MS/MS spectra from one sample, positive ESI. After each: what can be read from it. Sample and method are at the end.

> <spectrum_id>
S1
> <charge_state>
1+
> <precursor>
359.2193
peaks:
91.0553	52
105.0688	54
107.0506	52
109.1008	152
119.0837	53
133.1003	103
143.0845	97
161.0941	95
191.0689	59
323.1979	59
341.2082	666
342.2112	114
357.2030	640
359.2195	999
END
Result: Ion formula C20H32NaO4+; adduct and structure open. Estimated probability 0.99. Observed at 356 s.
Fragment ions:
91.0553 C7H7+
109.1008 C8H13+
133.1003 C10H13+
161.0941 C9H14NaO+
191.0689 C9H12NaO3+
341.2082 C20H30NaO3+
359.2195 C20H32NaO4+ precursor

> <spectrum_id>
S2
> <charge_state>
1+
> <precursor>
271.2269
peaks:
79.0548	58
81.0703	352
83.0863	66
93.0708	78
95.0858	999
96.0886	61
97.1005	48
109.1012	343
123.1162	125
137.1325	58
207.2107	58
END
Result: Ion C16H31O3+, likely [M+H]+ of C16H30O3; structure open. Estimated probability 0.77. Observed at 388 s.
Fragment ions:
79.0548 C6H7+
81.0703 C6H9+
83.0863 C6H11+
93.0708 C7H9+
95.0858 C7H11+
97.1005 C7H13+
109.1012 C8H13+
123.1162 C9H15+
137.1325 C10H17+
207.2107 C15H27+

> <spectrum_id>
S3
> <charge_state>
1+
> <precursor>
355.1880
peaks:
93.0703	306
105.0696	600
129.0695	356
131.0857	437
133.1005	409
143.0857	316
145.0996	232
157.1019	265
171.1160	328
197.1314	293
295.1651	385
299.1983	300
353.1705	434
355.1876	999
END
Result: Ion C20H28NaO4+, likely [M+Na]+ of C20H28O4; structure open. Estimated probability 0.93. Observed at 382 s.
Chance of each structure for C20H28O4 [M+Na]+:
C=CC(O)C#CC#CC(O)C=CCCCCCCCCOC(C)=O, p=9%
17beta-Hydroxy-4-oxa-5alpha-androst-1-en-3-one acetate, CC(=O)OC1CCC2C3CCC4OC(=O)C=CC4(C)C3CCC12C, p=4%
CC(=O)OC1CCC2C3CCC4=CC(=O)CCC4(O)C3CCC12C, p=3%
something else, p=84%
Fragment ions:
93.0703 C7H9+
105.0696 C8H9+
129.0695 C10H9+
131.0857 C10H11+
133.1005 C10H13+
143.0857 C11H11+
157.1019 C12H13+
171.1160 C13H15+
299.1983 C18H28NaO2+
355.1876 C20H28NaO4+ precursor

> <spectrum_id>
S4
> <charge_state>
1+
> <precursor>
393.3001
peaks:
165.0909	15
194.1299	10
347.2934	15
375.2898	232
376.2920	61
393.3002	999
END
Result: Ion C24H41O4+, likely [M+H]+ of C24H40O4; structure open. Estimated probability 0.92. Observed at 450 s.
Fragment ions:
165.0909 C10H13O2+
375.2898 C24H39O3+
393.3002 C24H41O4+ precursor

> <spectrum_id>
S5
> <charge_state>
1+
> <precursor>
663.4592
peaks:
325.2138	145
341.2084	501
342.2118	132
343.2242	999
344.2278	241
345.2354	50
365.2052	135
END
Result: Formula only (level 4): ion C40H64NaO6+; adduct uncertain. Observed at 421 s.
Fragment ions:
325.2138 C20H30NaO2+
341.2084 C20H30NaO3+
343.2242 C20H32NaO3+

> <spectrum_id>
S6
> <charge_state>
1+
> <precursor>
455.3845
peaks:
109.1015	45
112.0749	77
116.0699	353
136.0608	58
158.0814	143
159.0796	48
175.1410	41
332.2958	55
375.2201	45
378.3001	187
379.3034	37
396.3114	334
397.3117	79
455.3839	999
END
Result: Ion formula C26H51N2O4+; adduct and structure open. Estimated probability 1.00. Observed at 355 s.
Fragment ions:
109.1015 C8H13+
112.0749 C6H10NO+
116.0699 C5H10NO2+
136.0608 C4H10NO4+
158.0814 C7H12NO3+
159.0796 C11H11O+
378.3001 C23H40NO3+
396.3114 C23H42NO4+
455.3839 C26H51N2O4+ precursor

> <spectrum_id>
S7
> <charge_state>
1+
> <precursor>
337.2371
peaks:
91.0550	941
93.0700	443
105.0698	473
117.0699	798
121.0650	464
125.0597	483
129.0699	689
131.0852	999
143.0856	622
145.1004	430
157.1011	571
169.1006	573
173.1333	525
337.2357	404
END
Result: Ion C20H33O4+, likely [M+H]+ of C20H32O4; structure open. Estimated probability 0.94. Observed at 393 s.
Fragment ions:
91.0550 C7H7+
93.0700 C7H9+
105.0698 C8H9+
117.0699 C9H9+
121.0650 C8H9O+
125.0597 C7H9O2+
129.0699 C10H9+
131.0852 C10H11+
143.0856 C11H11+
145.1004 C11H13+
157.1011 C12H13+
169.1006 C13H13+
173.1333 C13H17+
337.2357 C20H33O4+ precursor

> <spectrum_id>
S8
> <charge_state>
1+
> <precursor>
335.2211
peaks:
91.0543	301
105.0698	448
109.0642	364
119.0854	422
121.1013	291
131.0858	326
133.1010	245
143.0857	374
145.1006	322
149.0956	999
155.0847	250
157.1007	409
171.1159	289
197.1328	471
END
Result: Ion C20H31O4+, likely [M+H]+ of C20H30O4; structure open. Estimated probability 0.92. Observed at 365 s.
Fragment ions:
91.0543 C7H7+
105.0698 C8H9+
109.0642 C7H9O+
119.0854 C9H11+
121.1013 C9H13+
131.0858 C10H11+
133.1010 C10H13+
143.0857 C11H11+
145.1006 C11H13+
149.0956 C10H13O+
155.0847 C12H11+
157.1007 C12H13+

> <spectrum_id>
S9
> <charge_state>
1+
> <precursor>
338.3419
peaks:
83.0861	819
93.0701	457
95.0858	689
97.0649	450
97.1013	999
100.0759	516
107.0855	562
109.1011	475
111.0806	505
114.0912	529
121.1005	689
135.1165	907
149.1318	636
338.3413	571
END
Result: Ion formula C22H44NO+; adduct and structure open. Estimated probability 1.00. Observed at 571 s.
Fragment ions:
83.0861 C6H11+
93.0701 C7H9+
95.0858 C7H11+
97.0649 C6H9O+
97.1013 C7H13+
100.0759 C5H10NO+
107.0855 C8H11+
109.1011 C8H13+
111.0806 C7H11O+
114.0912 C6H12NO+
121.1005 C9H13+
135.1165 C10H15+
149.1318 C11H17+
338.3413 C22H44NO+ precursor

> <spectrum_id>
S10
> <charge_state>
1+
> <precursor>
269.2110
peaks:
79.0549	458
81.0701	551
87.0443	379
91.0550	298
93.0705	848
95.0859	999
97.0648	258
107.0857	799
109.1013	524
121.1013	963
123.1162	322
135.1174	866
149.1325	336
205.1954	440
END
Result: Ion formula C16H29O3+; adduct and structure open. Estimated probability 0.98. Observed at 364 s.
Fragment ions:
79.0549 C6H7+
81.0701 C6H9+
87.0443 C4H7O2+
91.0550 C7H7+
93.0705 C7H9+
95.0859 C7H11+
97.0648 C6H9O+
107.0857 C8H11+
109.1013 C8H13+
121.1013 C9H13+
123.1162 C9H15+
135.1174 C10H15+
149.1325 C11H17+
205.1954 C15H25+

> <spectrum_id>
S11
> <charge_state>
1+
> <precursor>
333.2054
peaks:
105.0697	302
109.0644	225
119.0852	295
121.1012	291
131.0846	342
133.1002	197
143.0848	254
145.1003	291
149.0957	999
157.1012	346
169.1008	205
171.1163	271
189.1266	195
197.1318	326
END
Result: Ion formula C20H29O4+; adduct and structure open. Estimated probability 1.00. Observed at 366 s.
Fragment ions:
105.0697 C8H9+
109.0644 C7H9O+
119.0852 C9H11+
121.1012 C9H13+
131.0846 C10H11+
143.0848 C11H11+
145.1003 C11H13+
149.0957 C10H13O+
157.1012 C12H13+
169.1008 C13H13+
171.1163 C13H15+
189.1266 C13H17O+
197.1318 C15H17+

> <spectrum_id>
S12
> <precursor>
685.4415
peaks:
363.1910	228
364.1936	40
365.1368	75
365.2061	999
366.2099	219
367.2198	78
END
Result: Not annotated. Observed at 422 s.

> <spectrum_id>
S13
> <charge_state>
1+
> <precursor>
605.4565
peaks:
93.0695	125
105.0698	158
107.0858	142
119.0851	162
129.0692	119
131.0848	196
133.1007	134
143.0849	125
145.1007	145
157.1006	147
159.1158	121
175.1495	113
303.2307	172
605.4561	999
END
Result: Ion formula C40H61O4+; adduct and structure open. Estimated probability 0.98. Observed at 419 s.
Fragment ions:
93.0695 C7H9+
105.0698 C8H9+
107.0858 C8H11+
119.0851 C9H11+
129.0692 C10H9+
131.0848 C10H11+
133.1007 C10H13+
143.0849 C11H11+
145.1007 C11H13+
157.1006 C12H13+
605.4561 C40H61O4+ precursor

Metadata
Organisms in the study include: Ulva, Gracilaria, Asparagopsis, Halymenia
Instrument: maXis
Preparation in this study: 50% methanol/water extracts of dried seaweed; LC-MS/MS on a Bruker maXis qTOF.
Sample metadata: extract: 50% methanol/water; material: seaweed thallus
Study: Macroalgae samples from Kona, HI
Repository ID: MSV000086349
